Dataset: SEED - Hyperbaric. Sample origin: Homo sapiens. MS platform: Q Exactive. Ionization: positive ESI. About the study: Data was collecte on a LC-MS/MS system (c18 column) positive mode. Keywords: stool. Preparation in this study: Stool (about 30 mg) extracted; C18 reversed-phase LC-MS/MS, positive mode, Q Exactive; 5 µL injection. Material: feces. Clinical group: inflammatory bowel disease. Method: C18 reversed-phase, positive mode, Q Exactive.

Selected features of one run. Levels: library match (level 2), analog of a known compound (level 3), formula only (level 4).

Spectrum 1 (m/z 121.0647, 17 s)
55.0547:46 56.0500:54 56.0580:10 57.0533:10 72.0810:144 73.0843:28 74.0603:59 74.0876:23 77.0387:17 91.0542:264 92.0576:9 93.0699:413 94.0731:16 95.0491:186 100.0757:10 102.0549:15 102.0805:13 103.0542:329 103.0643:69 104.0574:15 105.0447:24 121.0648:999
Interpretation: Composition C8H9O+; not identified further.
Assigned peaks: 55.0547 = C4H7+ loss of C4H2O; 77.0387 = C6H5+ loss of C2H4O; 91.0542 = C7H7+ loss of CH2O; 93.0699 = C7H9+ loss of CO; 95.0491 = C6H7O+ loss of C2H2; 103.0542 = C8H7+ loss of H2O; 121.0648 = precursor

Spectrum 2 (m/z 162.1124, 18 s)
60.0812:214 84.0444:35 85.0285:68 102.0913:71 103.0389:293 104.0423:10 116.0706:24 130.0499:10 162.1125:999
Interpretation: Composition C7H16NO3+; not identified further.
Assigned peaks: 60.0812 = C3H10N+ loss of C4H6O3; 84.0444 = C4H6NO+ loss of C3H10O2; 85.0285 = C4H5O2+ loss of C3H11NO; 102.0913 = C5H12NO+ loss of C2H4O2; 103.0389 = C4H7O3+ loss of C3H9N; 116.0706 = C5H10NO2+ loss of C2H6O; 162.1125 = precursor

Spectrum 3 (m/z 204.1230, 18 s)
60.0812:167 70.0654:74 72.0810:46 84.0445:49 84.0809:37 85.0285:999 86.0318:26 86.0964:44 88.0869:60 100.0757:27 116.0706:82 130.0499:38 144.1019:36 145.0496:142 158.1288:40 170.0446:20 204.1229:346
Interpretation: Composition C9H18NO4+; not identified further.
Assigned peaks: 60.0812 = C3H10N+ loss of C6H8O4; 70.0654 = C4H8N+ loss of C5H10O4; 72.0810 = C4H10N+ loss of C5H8O4; 84.0445 = C4H6NO+ loss of C5H12O3; 85.0285 = C4H5O2+ loss of C5H13NO2; 86.0964 = C5H12N+ loss of C4H6O4; 116.0706 = C5H10NO2+ loss of C4H8O2; 145.0496 = C6H9O4+ loss of C3H9N; 204.1229 = precursor

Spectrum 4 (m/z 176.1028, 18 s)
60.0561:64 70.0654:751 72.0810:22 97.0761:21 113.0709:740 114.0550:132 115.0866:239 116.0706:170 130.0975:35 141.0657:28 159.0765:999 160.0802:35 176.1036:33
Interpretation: [M+H]+, C6H13N3O3, NC(=O)NCCCC(N)C(=O)O, Citrulline [level 2]. Compound class: Organic acids and derivatives > Carboxylic acids and derivatives.
Assigned peaks: 70.0654 = C4H8N+ loss of C2H6N2O3; 97.0761 = C5H9N2+ loss of CH5NO3; 113.0709 = C5H9N2O+ loss of CH5NO2; 114.0550 = C5H8NO2+ loss of CH6N2O; 115.0866 = C5H11N2O+ loss of CH3NO2; 116.0706 = C5H10NO2+ loss of CH4N2O; 130.0975 = C5H12N3O+ loss of CH2O2; 141.0657 = C6H9N2O2+ loss of H2O + NH3; 159.0765 = C6H11N2O3+ loss of NH3; 176.1036 = precursor

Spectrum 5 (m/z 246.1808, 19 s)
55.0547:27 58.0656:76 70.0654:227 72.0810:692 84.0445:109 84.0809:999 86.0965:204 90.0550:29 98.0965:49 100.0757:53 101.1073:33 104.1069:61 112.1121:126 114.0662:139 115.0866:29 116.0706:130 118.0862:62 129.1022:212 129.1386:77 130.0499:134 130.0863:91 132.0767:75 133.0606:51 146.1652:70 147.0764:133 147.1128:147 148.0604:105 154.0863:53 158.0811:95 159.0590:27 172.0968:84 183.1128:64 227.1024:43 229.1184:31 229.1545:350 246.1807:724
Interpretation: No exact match. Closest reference: Lysyl-Isoleucine, CCC(C)C(NC(=O)C(N)CCCCN)C(=O)O ([M+H]+ 260.1969), shifted by -14.0157 (-CH2). Formula C11H23N3O3, [M+H]+. The link is tentative.
Assigned peaks: 55.0547 = C4H7+ loss of C7H17N3O3; 58.0656 = C3H8N+ loss of C8H16N2O3; 70.0654 = C4H8N+ loss of C7H16N2O3; 72.0810 = C4H10N+ loss of C7H14N2O3; 84.0445 = C4H6NO+ loss of C7H18N2O2; 84.0809 = C5H10N+ loss of C6H14N2O3; 86.0965 = C5H12N+ loss of C6H12N2O3; 100.0757 = C5H10NO+ loss of C6H14N2O2; 101.1073 = C5H13N2+ loss of C6H11NO3; 115.0866 = C5H11N2O+ loss of C6H13NO2; 116.0706 = C5H10NO2+ loss of C6H14N2O; 118.0862 = C5H12NO2+ loss of C6H12N2O; 129.1022 = C6H13N2O+ loss of C5H11NO2; 130.0499 = C5H8NO3+ loss of C6H16N2; 130.0863 = C6H12NO2+ loss of C5H12N2O; 133.0606 = C4H9N2O3+ loss of C7H15N; 147.0764 = C5H11N2O3+ loss of C6H13N; 147.1128 = C6H15N2O2+ loss of C5H9NO; 229.1545 = C11H21N2O3+ loss of NH3; 246.1807 = precursor

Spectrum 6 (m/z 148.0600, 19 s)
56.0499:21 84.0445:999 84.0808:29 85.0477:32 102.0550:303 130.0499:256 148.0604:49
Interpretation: Level 2: glutamic acid | C5H9NO4 | [M+H]+ | NC(CCC(=O)O)C(=O)O. (Carboxylic acids and derivatives).
Assigned peaks: 56.0499 = C3H6N+ loss of C2H4O4; 84.0445 = C4H6NO+ loss of CH2O2 + H2O; 102.0550 = C4H8NO2+ loss of CH2O2; 130.0499 = C5H8NO3+ loss of H2O; 148.0604 = precursor

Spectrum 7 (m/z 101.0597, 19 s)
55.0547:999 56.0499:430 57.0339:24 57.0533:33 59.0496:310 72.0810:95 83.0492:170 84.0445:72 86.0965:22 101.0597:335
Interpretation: Composition C5H9O2+; not identified further. May be an in-source fragment.
Assigned peaks: 55.0547 = C4H7+ loss of CH2O2; 59.0496 = C3H7O+ loss of C2H2O; 83.0492 = C5H7O+ loss of H2O; 101.0597 = precursor

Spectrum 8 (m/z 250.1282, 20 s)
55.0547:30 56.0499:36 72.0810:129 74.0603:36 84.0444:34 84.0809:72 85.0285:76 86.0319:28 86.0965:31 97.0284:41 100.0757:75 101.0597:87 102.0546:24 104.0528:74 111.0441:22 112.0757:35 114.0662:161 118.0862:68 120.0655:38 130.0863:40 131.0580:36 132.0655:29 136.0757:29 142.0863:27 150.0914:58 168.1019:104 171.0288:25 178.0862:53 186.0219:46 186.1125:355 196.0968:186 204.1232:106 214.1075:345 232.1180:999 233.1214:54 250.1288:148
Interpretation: C10H20NO6+; most likely C10H19NO6 as [M+H]+. No structure assigned.
Assigned peaks: 72.0810 = C4H10N+ loss of C6H10O6; 84.0809 = C5H10N+ loss of C5H10O6; 85.0285 = C4H5O2+ loss of C6H15NO4; 97.0284 = C5H5O2+ loss of C5H15NO4; 100.0757 = C5H10NO+ loss of C5H10O5; 101.0597 = C5H9O2+ loss of C5H11NO4; 118.0862 = C5H12NO2+ loss of C5H8O4; 150.0914 = C9H12NO+ loss of CH8O5; 168.1019 = C9H14NO2+ loss of CH6O4; 178.0862 = C10H12NO2+ loss of H8O4; 186.1125 = C9H16NO3+ loss of CH2O2 + H2O; 196.0968 = C10H14NO3+ loss of 3 H2O; 204.1232 = C9H18NO4+ loss of CH2O2; 214.1075 = C10H16NO4+ loss of 2 H2O; 232.1180 = C10H18NO5+ loss of H2O; 250.1288 = precursor
Ranked candidates for C10H19NO6 [M+H]+: CC(C)C(NCC1(O)OCC(O)C1O)C(=O)O (in silico) (12%); CC(C)C(NCC(=O)C(O)C(O)CO)C(=O)O (8%); other (80%)

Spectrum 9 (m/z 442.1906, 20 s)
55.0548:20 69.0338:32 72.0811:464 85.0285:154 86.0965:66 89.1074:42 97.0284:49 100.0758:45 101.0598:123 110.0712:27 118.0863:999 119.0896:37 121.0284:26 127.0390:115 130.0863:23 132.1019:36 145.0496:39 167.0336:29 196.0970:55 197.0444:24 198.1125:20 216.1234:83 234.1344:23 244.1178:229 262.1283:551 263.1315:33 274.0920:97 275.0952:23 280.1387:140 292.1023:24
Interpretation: C17H32NO12+; most likely C17H31NO12 as [M+H]+. No structure assigned.
Assigned peaks: 72.0811 = C4H10N+; 85.0285 = C4H5O2+; 86.0965 = C5H12N+; 97.0284 = C5H5O2+; 100.0758 = C5H10NO+; 101.0598 = C5H9O2+; 118.0863 = C5H12NO2+; 127.0390 = C6H7O3+; 196.0970 = C10H14NO3+; 216.1234 = C10H18NO4+; 244.1178 = C11H18NO5+ loss of C6H14O7; 262.1283 = C11H20NO6+ loss of C6H12O6; 280.1387 = C11H22NO7+ loss of C6H10O5

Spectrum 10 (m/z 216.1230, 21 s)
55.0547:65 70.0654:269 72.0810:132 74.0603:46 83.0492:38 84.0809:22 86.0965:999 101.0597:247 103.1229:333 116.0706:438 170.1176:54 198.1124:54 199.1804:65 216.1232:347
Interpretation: Composition C10H18NO4+; not identified further. Likely class: Carboxylic acids and derivatives.
Assigned peaks: 55.0547 = C4H7+ loss of C6H11NO4; 70.0654 = C4H8N+ loss of C6H10O4; 72.0810 = C4H10N+ loss of C6H8O4; 74.0603 = C3H8NO+ loss of C7H10O3; 86.0965 = C5H12N+ loss of C5H6O4; 101.0597 = C5H9O2+ loss of C5H9NO2; 116.0706 = C5H10NO2+ loss of C5H8O2; 170.1176 = C9H16NO2+ loss of CH2O2; 198.1124 = C10H16NO3+ loss of H2O; 216.1232 = precursor

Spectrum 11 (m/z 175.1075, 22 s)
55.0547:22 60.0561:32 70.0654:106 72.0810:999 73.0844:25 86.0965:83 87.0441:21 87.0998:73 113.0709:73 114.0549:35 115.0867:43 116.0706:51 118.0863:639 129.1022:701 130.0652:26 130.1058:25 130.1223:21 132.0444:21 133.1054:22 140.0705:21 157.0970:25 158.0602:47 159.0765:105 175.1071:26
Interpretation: C7H14N2O3, seen as [M+H]+. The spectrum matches Gly-Val, CC(C)C(N=C(O)CN)C(=O)O (MSI level 2).
Assigned peaks: 55.0547 = C4H7+ loss of C3H8N2O3; 70.0654 = C4H8N+ loss of C3H7NO3; 72.0810 = C4H10N+ valine immonium; 86.0965 = C5H12N+ loss of C2H3NO3; 87.0441 = C4H7O2+ loss of C3H8N2O; 113.0709 = C5H9N2O+ loss of C2H6O2; 114.0549 = C5H8NO2+ loss of C2H7NO; 115.0867 = C5H11N2O+ loss of C2H4O2; 116.0706 = C5H10NO2+ loss of C2H5NO; 118.0863 = C5H12NO2+ loss of C2H3NO; 129.1022 = C6H13N2O+ loss of CH2O2; 157.0970 = C7H13N2O2+ loss of H2O; 159.0765 = C6H11N2O3+ loss of CH4; 175.1071 = precursor

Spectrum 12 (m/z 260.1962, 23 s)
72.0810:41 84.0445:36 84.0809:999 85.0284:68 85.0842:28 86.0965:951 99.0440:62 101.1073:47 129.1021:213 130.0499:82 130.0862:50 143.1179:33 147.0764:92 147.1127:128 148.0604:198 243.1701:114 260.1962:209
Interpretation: C12H26N3O3+; most likely C12H25N3O3 as [M+H]+. No structure assigned. Likely class: Carboxylic acids and derivatives.
Assigned peaks: 72.0810 = C4H10N+ loss of C8H16N2O3; 84.0809 = C5H10N+ loss of C7H16N2O3; 85.0284 = C4H5O2+ loss of C8H21N3O; 86.0965 = C5H12N+ loss of C7H14N2O3; 99.0440 = C5H7O2+ loss of C7H19N3O; 101.1073 = C5H13N2+ loss of C7H13NO3; 129.1021 = C6H13N2O+ loss of C6H13NO2; 130.0499 = C5H8NO3+ loss of C7H18N2; 130.0862 = C6H12NO2+ loss of C6H14N2O; 147.0764 = C5H11N2O3+ loss of C7H15N; 147.1127 = C6H15N2O2+ loss of C6H11NO; 243.1701 = C12H23N2O3+ loss of NH3; 260.1962 = precursor
Ranked candidates for C12H25N3O3 [M+H]+: isoleucyl-lysine, CCC(C)C(N)C(=O)NC(CCCCN)C(=O)O (17%); leucyllysine, CC(C)CC(N)C(=O)NC(CCCCN)C(=O)O (10%); H-Lys-Leu-OH, CC(C)CC(NC(=O)C(N)CCCCN)C(=O)O (4%); Lysyl-Isoleucine, CCC(C)C(NC(=O)C(N)CCCCN)C(=O)O (4%); other (65%)

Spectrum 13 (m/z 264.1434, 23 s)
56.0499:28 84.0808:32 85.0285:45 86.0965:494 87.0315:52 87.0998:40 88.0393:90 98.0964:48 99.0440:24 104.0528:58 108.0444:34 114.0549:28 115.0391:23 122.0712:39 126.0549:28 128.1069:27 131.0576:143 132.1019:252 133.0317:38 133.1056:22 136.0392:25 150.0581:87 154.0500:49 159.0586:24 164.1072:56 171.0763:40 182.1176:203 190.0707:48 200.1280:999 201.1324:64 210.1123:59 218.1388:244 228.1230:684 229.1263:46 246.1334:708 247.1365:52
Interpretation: Level 3: related to the [M+H]+ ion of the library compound, CC(C)(C)C(N)C(=O)OCC(=O)C(O)C(O)C(O)CO, with -CH2O (-30.0106 Da). So [M+H]+ of C11H21NO6. The formula is firmer than the structure.
Assigned peaks: 84.0808 = C5H10N+ loss of C6H12O6; 85.0285 = C4H5O2+ loss of C7H17NO4; 86.0965 = C5H12N+ loss of C6H10O6; 98.0964 = C6H12N+ loss of C5H10O6; 126.0549 = C6H8NO2+ loss of C5H14O4; 128.1069 = C7H14NO+ loss of C4H8O5; 132.1019 = C6H14NO2+ loss of C5H8O4; 164.1072 = C10H14NO+ loss of CH8O5; 182.1176 = C10H16NO2+ loss of CH6O4; 200.1280 = C10H18NO3+ loss of CH2O2 + H2O; 210.1123 = C11H16NO3+ loss of 3 H2O; 218.1388 = C10H20NO4+ loss of CH2O2; 228.1230 = C11H18NO4+ loss of 2 H2O; 246.1334 = C11H20NO5+ loss of H2O

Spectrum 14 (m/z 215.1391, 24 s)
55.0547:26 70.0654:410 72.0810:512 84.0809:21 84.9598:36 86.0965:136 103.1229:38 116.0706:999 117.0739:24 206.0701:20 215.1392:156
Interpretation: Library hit: Valylproline; C10H18N2O3; [M+H]+; CC(C)C(N)C(=O)N1CCCC1C(=O)O. Belongs to Organic acids and derivatives / Carboxylic acids and derivatives.
Assigned peaks: 55.0547 = C4H7+ loss of C6H12N2O3; 70.0654 = C4H8N+ pyrrolinium (proline/pyrrolidine immonium); 72.0810 = C4H10N+ valine immonium; 84.0809 = C5H10N+ loss of C5H9NO3; 86.0965 = C5H12N+ loss of C5H7NO3; 116.0706 = C5H10NO2+ loss of C5H9NO; 215.1392 = precursor

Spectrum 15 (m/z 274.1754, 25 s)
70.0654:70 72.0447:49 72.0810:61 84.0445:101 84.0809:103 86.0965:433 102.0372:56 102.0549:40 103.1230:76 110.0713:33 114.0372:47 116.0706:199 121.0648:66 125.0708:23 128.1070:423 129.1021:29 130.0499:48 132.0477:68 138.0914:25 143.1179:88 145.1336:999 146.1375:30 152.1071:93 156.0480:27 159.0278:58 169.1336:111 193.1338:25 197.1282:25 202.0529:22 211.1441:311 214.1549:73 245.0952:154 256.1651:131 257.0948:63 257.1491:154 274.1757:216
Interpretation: C12H24N3O4+; most likely C12H23N3O4 as [M+H]+. No structure assigned. Likely class: Carboxylic acids and derivatives.
Assigned peaks: 70.0654 = C4H8N+; 72.0447 = C3H6NO+; 72.0810 = C4H10N+; 84.0445 = C4H6NO+ loss of C8H18N2O3; 84.0809 = C5H10N+ loss of C7H14N2O4; 86.0965 = C5H12N+ loss of C7H12N2O4; 103.1230 = C5H15N2+ loss of C7H9NO4; 116.0706 = C5H10NO2+ loss of C7H14N2O2; 121.0648 = C8H9O+ loss of C4H15N3O3; 128.1070 = C7H14NO+ loss of C5H10N2O3; 130.0499 = C5H8NO3+ loss of C7H16N2O; 143.1179 = C7H15N2O+ loss of C5H9NO3; 145.1336 = C7H17N2O+ loss of C5H7NO3; 152.1071 = C9H14NO+ loss of C3H10N2O3; 169.1336 = C9H17N2O+ loss of C3H7NO3; 211.1441 = C11H19N2O2+ loss of CH5NO2; 214.1549 = C10H20N3O2+ loss of C2H4O2; 256.1651 = C12H22N3O3+ loss of H2O; 257.1491 = C12H21N2O4+ loss of NH3; 274.1757 = precursor
Ranked candidates for C12H23N3O4 [M+H]+: CC(=O)NCCCCCNC(=O)CCC(N)C(=O)O (in silico) (17%); other (83%)

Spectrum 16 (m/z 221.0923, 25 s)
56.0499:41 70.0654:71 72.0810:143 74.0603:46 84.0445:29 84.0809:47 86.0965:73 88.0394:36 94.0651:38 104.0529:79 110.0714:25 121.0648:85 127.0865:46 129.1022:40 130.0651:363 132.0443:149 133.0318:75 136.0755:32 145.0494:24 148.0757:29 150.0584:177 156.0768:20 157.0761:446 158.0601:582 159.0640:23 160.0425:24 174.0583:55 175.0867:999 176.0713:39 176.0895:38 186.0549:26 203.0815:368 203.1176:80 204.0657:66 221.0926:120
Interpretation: C11H13N2O3+; most likely C11H12N2O3 as [M+H]+. No structure assigned.
Assigned peaks: 56.0499 = C3H6N+ loss of C8H7NO3; 70.0654 = C4H8N+ loss of C7H5NO3; 74.0603 = C3H8NO+ loss of C8H5NO2; 84.0809 = C5H10N+ loss of C6H3NO3; 121.0648 = C8H9O+ loss of C3H4N2O2; 130.0651 = C9H8N+ loss of C2H5NO3; 132.0443 = C8H6NO+ loss of C3H7NO2; 157.0761 = C10H9N2+ loss of CH2O2 + H2O; 158.0601 = C10H8NO+ loss of CH5NO2; 175.0867 = C10H11N2O+ loss of CH2O2; 203.0815 = C11H11N2O2+ loss of H2O; 204.0657 = C11H10NO3+ loss of NH3; 221.0926 = precursor
Ranked candidates for C11H12N2O3 [M+H]+: Oxindolylalanine, NC(CC1C(=O)Nc2ccccc21)C(=O)O (38%); 2-amino-3-(3-hydroxyindol-3-yl)propanoic acid, NC(CC1(O)C=Nc2ccccc21)C(=O)O (6%); O=CC1CC2(O)c3ccccc3NC2(O)N1 (4%); other (52%)

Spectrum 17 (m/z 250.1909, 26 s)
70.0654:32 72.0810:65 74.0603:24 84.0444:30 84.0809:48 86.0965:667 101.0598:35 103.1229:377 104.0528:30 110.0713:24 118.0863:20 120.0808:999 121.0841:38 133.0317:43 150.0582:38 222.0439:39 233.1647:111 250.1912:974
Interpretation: C14H24N3O+; most likely C14H23N3O as [M+H]+. No structure assigned. Likely class: Carboxylic acids and derivatives.
Assigned peaks: 72.0810 = C4H10N+ loss of C10H14N2O; 84.0809 = C5H10N+ loss of C9H14N2O; 86.0965 = C5H12N+ loss of C9H12N2O; 103.1229 = C5H15N2+ loss of C9H9NO; 120.0808 = C8H10N+ loss of C6H14N2O; 233.1647 = C14H21N2O+ loss of NH3; 250.1912 = precursor
Ranked candidates for C14H23N3O [M+H]+: 2-amino-N-(5-aminopentyl)-3-phenylpropanamide, NCCCCCNC(=O)C(N)Cc1ccccc1 (in silico) (22%); other (78%)

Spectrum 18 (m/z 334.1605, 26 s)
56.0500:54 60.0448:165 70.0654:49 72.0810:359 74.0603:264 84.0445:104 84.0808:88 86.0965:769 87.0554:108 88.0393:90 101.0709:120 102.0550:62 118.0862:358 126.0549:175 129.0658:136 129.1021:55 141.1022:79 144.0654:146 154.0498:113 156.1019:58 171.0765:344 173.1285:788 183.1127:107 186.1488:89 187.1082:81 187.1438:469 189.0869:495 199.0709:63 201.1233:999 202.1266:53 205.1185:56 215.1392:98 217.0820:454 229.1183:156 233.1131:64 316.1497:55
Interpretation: C13H24N3O7+; most likely C13H23N3O7 as [M+H]+. No structure assigned.
Assigned peaks: 56.0500 = C3H6N+; 60.0448 = C2H6NO+; 70.0654 = C4H8N+; 72.0810 = C4H10N+; 74.0603 = C3H8NO+; 84.0445 = C4H6NO+; 84.0808 = C5H10N+; 86.0965 = C5H12N+; 87.0554 = C3H7N2O+; 88.0393 = C3H6NO2+; 101.0709 = C4H9N2O+; 102.0550 = C4H8NO2+; 118.0862 = C5H12NO2+; 126.0549 = C6H8NO2+; 129.0658 = C5H9N2O2+; 129.1021 = C6H13N2O+; 141.1022 = C7H13N2O+ loss of C6H11NO6; 144.0654 = C6H10NO3+ loss of C7H14N2O4; 154.0498 = C7H8NO3+ loss of C6H16N2O4; 156.1019 = C8H14NO2+ loss of C5H10N2O5; 171.0765 = C7H11N2O3+ loss of C6H13NO4; 173.1285 = C8H17N2O2+ loss of C5H7NO5; 183.1127 = C9H15N2O2+ loss of C4H9NO5; 186.1488 = C10H20NO2+ loss of C3H4N2O5; 187.1082 = C8H15N2O3+ loss of C5H9NO4; 187.1438 = C9H19N2O2+ loss of C4H5NO5; 189.0869 = C7H13N2O4+ loss of C6H11NO3; 199.0709 = C8H11N2O4+ loss of C5H13NO3; 201.1233 = C9H17N2O3+ loss of C4H7NO4; 205.1185 = C8H17N2O4+ loss of C5H7NO3; 215.1392 = C10H19N2O3+ loss of C3H5NO4; 217.0820 = C8H13N2O5+ loss of C5H11NO2; 229.1183 = C10H17N2O4+ loss of C3H7NO3; 233.1131 = C9H17N2O5+ loss of C4H7NO2; 316.1497 = C13H22N3O6+ loss of H2O
